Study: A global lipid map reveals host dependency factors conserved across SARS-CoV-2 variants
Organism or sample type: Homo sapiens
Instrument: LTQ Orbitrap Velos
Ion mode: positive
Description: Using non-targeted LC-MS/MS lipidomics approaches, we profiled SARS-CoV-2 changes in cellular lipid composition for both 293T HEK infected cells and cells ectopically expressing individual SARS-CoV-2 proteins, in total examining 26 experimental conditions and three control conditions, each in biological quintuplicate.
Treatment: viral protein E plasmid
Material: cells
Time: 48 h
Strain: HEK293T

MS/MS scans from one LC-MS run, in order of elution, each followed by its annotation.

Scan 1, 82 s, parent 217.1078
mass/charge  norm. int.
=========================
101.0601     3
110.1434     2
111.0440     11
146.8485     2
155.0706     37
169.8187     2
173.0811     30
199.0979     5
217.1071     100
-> C10H17O5+ fits the precursor and fragments; [M+H]+ of C10H16O5. Structure not assigned.
Fragment ions: 101.0601: C5H9O2+; 111.0440: C6H7O2+; 155.0706: C8H11O3+; 173.0811: C8H13O4+; 199.0979: C10H15O4+; 217.1071: precursor

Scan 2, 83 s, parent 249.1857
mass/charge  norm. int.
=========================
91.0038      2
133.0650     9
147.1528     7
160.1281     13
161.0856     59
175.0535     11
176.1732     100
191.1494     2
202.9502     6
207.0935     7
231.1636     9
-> No confident match or formula.

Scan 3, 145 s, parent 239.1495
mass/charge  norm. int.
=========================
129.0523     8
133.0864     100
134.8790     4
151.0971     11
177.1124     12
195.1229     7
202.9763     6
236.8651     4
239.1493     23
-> C10H22O6, seen as [M+H]+; assigned to pentaethylene glycol, OCCOCCOCCOCCOCCO. Class: Organooxygen compounds.
Fragment ions: 133.0864: C6H13O3+ (*CCOCCOCCO); 151.0971: C6H15O4+ (*OCCOCCOCCO); 177.1124: C8H17O4+ (*CCOCCOCCOCCO); 195.1229: C8H19O5+; 239.1493: precursor
Candidates for C10H22O6 [M+H]+, with the chance of each: 93% pentaethylene glycol, OCCOCCOCCOCCOCCO; 7% other

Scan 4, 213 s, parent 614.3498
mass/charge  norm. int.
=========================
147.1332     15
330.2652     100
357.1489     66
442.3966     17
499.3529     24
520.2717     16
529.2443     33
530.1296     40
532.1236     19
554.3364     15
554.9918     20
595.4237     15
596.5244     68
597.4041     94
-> Unknown.

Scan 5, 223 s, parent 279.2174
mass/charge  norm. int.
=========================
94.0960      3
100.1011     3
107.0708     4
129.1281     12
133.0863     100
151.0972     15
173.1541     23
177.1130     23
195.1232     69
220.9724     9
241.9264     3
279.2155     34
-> C14H31O5+; most likely C14H30O5 as [M+H]+. No structure assigned. Class: Organooxygen compounds.
Fragment ions: 107.0708: C4H11O3+; 129.1281: C8H17O+; 133.0863: C6H13O3+; 151.0972: C6H15O4+; 173.1541: C10H21O2+; 177.1130: C8H17O4+; 195.1232: C8H19O5+; 279.2155: precursor
Candidates for C14H30O5 [M+H]+, with the chance of each: 13% 2-[2-[2-(2-hexoxyethoxy)ethoxy]ethoxy]ethanol, CCCCCCOCCOCCOCCOCCO (in silico); 6% 2-[2-[2-[2-(3-methylpentoxy)ethoxy]ethoxy]ethoxy]ethanol, CCC(C)CCOCCOCCOCCOCCO; 3% 2-[2-[2-[2-(4-methylpentoxy)ethoxy]ethoxy]ethoxy]ethanol, CC(C)CCCOCCOCCOCCOCCO; 78% other

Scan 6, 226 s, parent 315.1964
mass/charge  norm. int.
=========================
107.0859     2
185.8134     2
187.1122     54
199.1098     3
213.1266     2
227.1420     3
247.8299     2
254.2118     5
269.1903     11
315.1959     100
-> [M+H]+ of 1,4a-dimethyl-9-oxo-7-propan-2-yl-3,4,10,10a-tetrahydro-2H-phenanthrene-1-carboxylic acid (C20H26O3); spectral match. CC(C)c1ccc2c(c1)C(=O)CC1C(C)(C(=O)O)CCCC21C. Compound class: Lipids and lipid-like molecules > Prenol lipids.
Fragment ions: 187.1122: C13H15O+; 269.1903: C19H25O+; 315.1959: precursor

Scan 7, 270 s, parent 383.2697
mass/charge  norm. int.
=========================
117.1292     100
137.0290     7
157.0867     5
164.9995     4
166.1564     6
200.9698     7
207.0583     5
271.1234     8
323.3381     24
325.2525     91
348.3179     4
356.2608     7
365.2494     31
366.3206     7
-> No annotation.

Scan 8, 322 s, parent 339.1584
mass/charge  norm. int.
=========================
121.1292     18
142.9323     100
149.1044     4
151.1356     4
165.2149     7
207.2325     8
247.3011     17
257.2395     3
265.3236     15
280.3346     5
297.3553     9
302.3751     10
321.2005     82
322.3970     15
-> No annotation.

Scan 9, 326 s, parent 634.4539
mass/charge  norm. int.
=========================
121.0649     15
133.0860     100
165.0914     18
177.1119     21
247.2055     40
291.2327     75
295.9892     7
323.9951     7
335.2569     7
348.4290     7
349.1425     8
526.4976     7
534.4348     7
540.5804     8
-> [M+NH4]+ of C33H60O10: Nonoxynol-9, CCCCCCCCCc1ccc(OCCOCCOCCOCCOCCOCCOCCOCCOCCO)cc1, or an isomer much like it. Class: Phenol ethers.
Fragment ions: 121.0649: C8H9O+; 133.0860: C6H13O3+; 165.0914: C10H13O2+; 177.1119: C8H17O4+; 247.2055: C17H27O+; 291.2327: C19H31O2+
Candidates for C33H60O10 [M+NH4]+, with the chance of each: 36% Nonoxynol-9, CCCCCCCCCc1ccc(OCCOCCOCCOCCOCCOCCOCCOCCOCCO)cc1; 6% CCC(C)CC(C)(CC)c1ccc(OCCOCCOCCOCCOCCOCCOCCOCCOCCO)cc1; 5% CCC(C)CCC(CC)c1ccc(OCCOCCOCCOCCOCCOCCOCCOCCOCCO)cc1; 4% CCCCCCC(C)(C)c1ccc(OCCOCCOCCOCCOCCOCCOCCOCCOCCO)cc1; 49% other

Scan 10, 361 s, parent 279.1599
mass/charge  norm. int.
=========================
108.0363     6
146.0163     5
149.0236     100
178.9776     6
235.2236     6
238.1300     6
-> C16H23O4+; most likely C16H22O4 as [M+H]+. No structure assigned. Class: Benzene and substituted derivatives.
Fragment ions: 149.0236: C8H5O3+
Candidates for C16H22O4 [M+H]+, with the chance of each: 30% Diisobutyl phthalate, CC(C)COC(=O)c1ccccc1C(=O)OCC(C)C; 6% Dibutyl phthalate, CCCCOC(=O)c1ccccc1C(=O)OCCCC; 5% Octyl hydrogen phthalate, CCCCCCCCOC(=O)c1ccccc1C(=O)O; 59% other

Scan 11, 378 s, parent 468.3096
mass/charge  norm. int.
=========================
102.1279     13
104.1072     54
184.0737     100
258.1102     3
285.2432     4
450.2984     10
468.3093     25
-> Fragments are those of a lysophosphatidylcholine. Mass fits LPC 14:0, C22H46NO7P, as [M+H]+. The spectrum gives chain length, not branching or attachment site.
Fragment ions: 102.1279: C6H16N+; 104.1072: C5H14NO+; 184.0737: C5H15NO4P+; 450.2984: C22H45NO6P+; 468.3093: precursor

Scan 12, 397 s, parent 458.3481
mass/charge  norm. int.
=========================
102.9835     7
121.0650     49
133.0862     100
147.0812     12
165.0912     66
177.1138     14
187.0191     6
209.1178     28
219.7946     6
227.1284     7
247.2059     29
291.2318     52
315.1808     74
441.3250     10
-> C25H48NO6+; most likely C25H44O6 as [M+NH4]+. No structure assigned. Class: Benzene and substituted derivatives.
Fragment ions: 121.0650: C8H9O+; 147.0812: C10H11O+; 165.0912: C10H13O2+; 209.1178: C12H17O3+; 227.1284: C12H19O4+; 247.2059: C17H27O+; 315.1808: C16H27O6+
Candidates for C25H44O6 [M+NH4]+, with the chance of each: 43% CCCCCCC(C)(C)c1ccc(OCCOCCOCCOCCOCCO)cc1; 11% CCCCCCCCCc1ccc(OCCOCCOCCOCCOCCO)cc1; 4% CCCCCC(C)(CC)c1ccc(OCCOCCOCCOCCOCCO)cc1; 4% CCC(C)CCC(CC)c1ccc(OCCOCCOCCOCCOCCO)cc1; 38% other

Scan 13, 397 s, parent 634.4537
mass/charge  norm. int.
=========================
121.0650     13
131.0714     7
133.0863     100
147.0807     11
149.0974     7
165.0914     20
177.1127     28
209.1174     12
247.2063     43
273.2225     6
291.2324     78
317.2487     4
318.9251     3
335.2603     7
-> [M+NH4]+ of C33H60O10: Nonoxynol-9, CCCCCCCCCc1ccc(OCCOCCOCCOCCOCCOCCOCCOCCOCCO)cc1, or an isomer much like it. Class: Phenol ethers.
Fragment ions: 121.0650: C8H9O+; 131.0714: C6H11O3+; 133.0863: C6H13O3+; 147.0807: C10H11O+; 149.0974: C10H13O+; 165.0914: C10H13O2+; 177.1127: C8H17O4+; 209.1174: C12H17O3+; 247.2063: C17H27O+; 273.2225: C19H29O+; 291.2324: C19H31O2+; 317.2487: C21H33O2+
Candidates for C33H60O10 [M+NH4]+, with the chance of each: 37% Nonoxynol-9, CCCCCCCCCc1ccc(OCCOCCOCCOCCOCCOCCOCCOCCOCCO)cc1; 6% CCC(C)CC(C)(CC)c1ccc(OCCOCCOCCOCCOCCOCCOCCOCCOCCO)cc1; 5% CCC(C)CCC(CC)c1ccc(OCCOCCOCCOCCOCCOCCOCCOCCOCCO)cc1; 4% CCCCCCC(C)(C)c1ccc(OCCOCCOCCOCCOCCOCCOCCOCCOCCO)cc1; 48% other

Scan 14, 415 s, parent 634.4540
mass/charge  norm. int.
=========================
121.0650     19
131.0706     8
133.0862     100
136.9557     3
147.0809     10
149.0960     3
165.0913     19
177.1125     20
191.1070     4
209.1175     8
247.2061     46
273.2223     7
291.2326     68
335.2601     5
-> [M+NH4]+ of C33H60O10: Nonoxynol-9, CCCCCCCCCc1ccc(OCCOCCOCCOCCOCCOCCOCCOCCOCCO)cc1, or an isomer much like it. Class: Phenol ethers.
Fragment ions: 121.0650: C8H9O+; 131.0706: C6H11O3+; 133.0862: C6H13O3+; 147.0809: C10H11O+; 165.0913: C10H13O2+; 177.1125: C8H17O4+; 191.1070: C12H15O2+; 209.1175: C12H17O3+; 247.2061: C17H27O+; 273.2223: C19H29O+; 291.2326: C19H31O2+
Candidates for C33H60O10 [M+NH4]+, with the chance of each: 38% Nonoxynol-9, CCCCCCCCCc1ccc(OCCOCCOCCOCCOCCOCCOCCOCCOCCO)cc1; 6% CCC(C)CC(C)(CC)c1ccc(OCCOCCOCCOCCOCCOCCOCCOCCOCCO)cc1; 5% CCC(C)CCC(CC)c1ccc(OCCOCCOCCOCCOCCOCCOCCOCCOCCO)cc1; 4% CCCCCCC(C)(C)c1ccc(OCCOCCOCCOCCOCCOCCOCCOCCOCCO)cc1; 47% other

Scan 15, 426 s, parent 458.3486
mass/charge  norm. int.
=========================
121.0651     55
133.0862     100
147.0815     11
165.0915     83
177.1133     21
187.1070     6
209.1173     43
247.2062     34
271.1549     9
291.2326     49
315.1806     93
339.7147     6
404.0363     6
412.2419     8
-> C25H48NO6+; most likely C25H44O6 as [M+NH4]+. No structure assigned. Class: Benzene and substituted derivatives.
Fragment ions: 121.0651: C8H9O+; 147.0815: C10H11O+; 165.0915: C10H13O2+; 209.1173: C12H17O3+; 247.2062: C17H27O+; 271.1549: C14H23O5+; 315.1806: C16H27O6+
Candidates for C25H44O6 [M+NH4]+, with the chance of each: 43% CCCCCCC(C)(C)c1ccc(OCCOCCOCCOCCOCCO)cc1; 11% CCCCCCCCCc1ccc(OCCOCCOCCOCCOCCO)cc1; 4% CCCCCC(C)(CC)c1ccc(OCCOCCOCCOCCOCCO)cc1; 4% CCC(C)CCC(CC)c1ccc(OCCOCCOCCOCCOCCO)cc1; 38% other

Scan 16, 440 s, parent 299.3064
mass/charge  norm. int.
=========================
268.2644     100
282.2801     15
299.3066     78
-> C18H39N2O+; most likely C18H38N2O as [M+H]+. No structure assigned.
Fragment ions: 268.2644: C17H34NO+; 282.2801: C18H36NO+; 299.3066: precursor
Candidates for C18H38N2O [M+H]+, with the chance of each: 39% N-[3-(methylamino)propyl]tetradecanamide, CCCCCCCCCCCCCC(=O)NCCCNC; 61% other

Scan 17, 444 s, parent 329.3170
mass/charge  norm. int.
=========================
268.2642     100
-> The ion is C19H41N2O2+.
Fragment ions: 268.2642: C17H34NO+
Candidates for C19H40N2O2 [M+H]+, with the chance of each: 30% N,N-dimethyl-3-(tetradecanoylamino)propan-1-amine oxide, CCCCCCCCCCCCCC(=O)NCCC[N+](C)(C)[O-]; 70% other

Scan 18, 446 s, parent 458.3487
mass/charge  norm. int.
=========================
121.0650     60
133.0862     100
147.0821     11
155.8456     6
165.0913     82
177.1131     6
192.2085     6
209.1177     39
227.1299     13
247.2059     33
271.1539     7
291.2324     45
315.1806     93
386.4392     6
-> C25H48NO6+; most likely C25H44O6 as [M+NH4]+. No structure assigned. Class: Benzene and substituted derivatives.
Fragment ions: 121.0650: C8H9O+; 165.0913: C10H13O2+; 209.1177: C12H17O3+; 247.2059: C17H27O+; 271.1539: C14H23O5+; 315.1806: C16H27O6+
Candidates for C25H44O6 [M+NH4]+, with the chance of each: 43% CCCCCCC(C)(C)c1ccc(OCCOCCOCCOCCOCCO)cc1; 11% CCCCCCCCCc1ccc(OCCOCCOCCOCCOCCO)cc1; 4% CCCCCC(C)(CC)c1ccc(OCCOCCOCCOCCOCCO)cc1; 4% CCC(C)CCC(CC)c1ccc(OCCOCCOCCOCCOCCO)cc1; 38% other

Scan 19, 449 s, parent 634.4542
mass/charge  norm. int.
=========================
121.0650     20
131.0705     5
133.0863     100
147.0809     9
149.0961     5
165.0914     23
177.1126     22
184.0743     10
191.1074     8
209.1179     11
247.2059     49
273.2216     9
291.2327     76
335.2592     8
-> [M+NH4]+ of C33H60O10: Nonoxynol-9, CCCCCCCCCc1ccc(OCCOCCOCCOCCOCCOCCOCCOCCOCCO)cc1, or an isomer much like it. Class: Phenol ethers.
Fragment ions: 121.0650: C8H9O+; 131.0705: C6H11O3+; 133.0863: C6H13O3+; 147.0809: C10H11O+; 149.0961: C10H13O+; 165.0914: C10H13O2+; 177.1126: C8H17O4+; 184.0743: C9H12O4+•; 191.1074: C12H15O2+; 209.1179: C12H17O3+; 247.2059: C17H27O+; 273.2216: C19H29O+; 291.2327: C19H31O2+; 335.2592: C21H35O3+
Candidates for C33H60O10 [M+NH4]+, with the chance of each: 37% Nonoxynol-9, CCCCCCCCCc1ccc(OCCOCCOCCOCCOCCOCCOCCOCCOCCO)cc1; 6% CCC(C)CC(C)(CC)c1ccc(OCCOCCOCCOCCOCCOCCOCCOCCOCCO)cc1; 5% CCC(C)CCC(CC)c1ccc(OCCOCCOCCOCCOCCOCCOCCOCCOCCO)cc1; 4% CCCCCCC(C)(C)c1ccc(OCCOCCOCCOCCOCCOCCOCCOCCOCCO)cc1; 48% other

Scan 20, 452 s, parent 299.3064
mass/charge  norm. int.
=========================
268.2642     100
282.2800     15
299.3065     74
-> C18H39N2O+; most likely C18H38N2O as [M+H]+. No structure assigned.
Fragment ions: 268.2642: C17H34NO+; 282.2800: C18H36NO+; 299.3065: precursor
Candidates for C18H38N2O [M+H]+, with the chance of each: 44% N-[3-(methylamino)propyl]tetradecanamide, CCCCCCCCCCCCCC(=O)NCCCNC; 56% other

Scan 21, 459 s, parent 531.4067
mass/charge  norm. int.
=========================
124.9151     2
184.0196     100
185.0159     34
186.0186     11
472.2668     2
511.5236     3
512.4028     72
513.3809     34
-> No confident match or formula.

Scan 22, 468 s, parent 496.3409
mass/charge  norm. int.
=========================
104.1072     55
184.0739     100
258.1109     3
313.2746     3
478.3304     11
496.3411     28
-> Fragments are those of a lysophosphatidylcholine. Mass fits LPC 16:0, C24H50NO7P, as [M+H]+. The spectrum gives chain length, not branching or attachment site.
Fragment ions: 104.1072: C5H14NO+; 184.0739: C5H15NO4P+; 478.3304: C24H49NO6P+; 496.3411: precursor

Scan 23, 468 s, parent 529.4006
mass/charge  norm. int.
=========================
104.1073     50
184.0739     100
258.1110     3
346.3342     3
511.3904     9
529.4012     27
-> Precursor ion composition C32H53N2O4+; no structure assigned.
Fragment ions: 104.1073: C5H14NO+; 184.0739: C9H12O4+•; 511.3904: C32H51N2O3+; 529.4012: precursor

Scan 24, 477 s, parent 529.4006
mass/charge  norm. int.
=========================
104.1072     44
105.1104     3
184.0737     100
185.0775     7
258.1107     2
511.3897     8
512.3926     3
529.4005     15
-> Formula only (level 4): ion C32H53N2O4+; adduct uncertain.
Fragment ions: 104.1072: C5H14NO+; 184.0737: C9H12O4+•; 511.3897: C32H51N2O3+; 529.4005: precursor

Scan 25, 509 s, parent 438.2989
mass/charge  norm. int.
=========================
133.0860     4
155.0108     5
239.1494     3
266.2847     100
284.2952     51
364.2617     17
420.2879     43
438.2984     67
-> Lipid LPE O-16:1 (C21H44NO6P, [M+H]+), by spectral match. Compound class: ether lysophosphatidylethanolamine.
Fragment ions: 155.0108: C3H8O5P+; 266.2847: C18H36N+; 284.2952: C18H38NO+; 364.2617: C18H39NO4P+; 420.2879: C21H43NO5P+; 438.2984: precursor

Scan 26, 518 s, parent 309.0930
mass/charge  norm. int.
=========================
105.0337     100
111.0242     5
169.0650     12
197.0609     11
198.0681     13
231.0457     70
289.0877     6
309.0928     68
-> Level 4: C19H14FO3+.
Fragment ions: 105.0337: C7H5O+; 111.0242: C6H4FO+; 169.0650: C12H9O+; 198.0681: C13H10O2+•; 231.0457: C13H8FO3+; 309.0928: precursor

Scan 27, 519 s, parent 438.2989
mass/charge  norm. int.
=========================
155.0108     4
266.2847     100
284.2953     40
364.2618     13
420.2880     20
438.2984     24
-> LPE O-16:1, C21H44NO6P, [M+H]+ (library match). Compound class: ether lysophosphatidylethanolamine.
Fragment ions: 155.0108: C3H8O5P+; 266.2847: C18H36N+; 284.2953: C18H38NO+; 364.2618: C18H39NO4P+; 420.2880: C21H43NO5P+; 438.2984: precursor

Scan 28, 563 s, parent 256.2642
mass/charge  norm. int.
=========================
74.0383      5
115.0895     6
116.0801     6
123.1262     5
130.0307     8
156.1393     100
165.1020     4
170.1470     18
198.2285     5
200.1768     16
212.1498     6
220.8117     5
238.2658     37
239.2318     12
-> The ion is C16H34NO+.
Fragment ions: 156.1393: C9H18NO+

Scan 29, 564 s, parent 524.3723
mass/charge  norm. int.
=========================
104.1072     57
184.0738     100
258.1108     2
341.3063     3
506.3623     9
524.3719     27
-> Fragments are those of a lysophosphatidylcholine. Mass fits LPC 18:0, C26H54NO7P, as [M+H]+.
Fragment ions: 104.1072: C5H14NO+; 184.0738: C5H15NO4P+; 506.3623: C26H53NO6P+; 524.3719: precursor

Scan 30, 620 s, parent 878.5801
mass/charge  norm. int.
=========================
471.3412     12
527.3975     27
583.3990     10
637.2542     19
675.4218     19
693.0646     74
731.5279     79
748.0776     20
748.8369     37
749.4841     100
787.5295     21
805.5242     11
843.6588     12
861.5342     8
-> Unassigned.
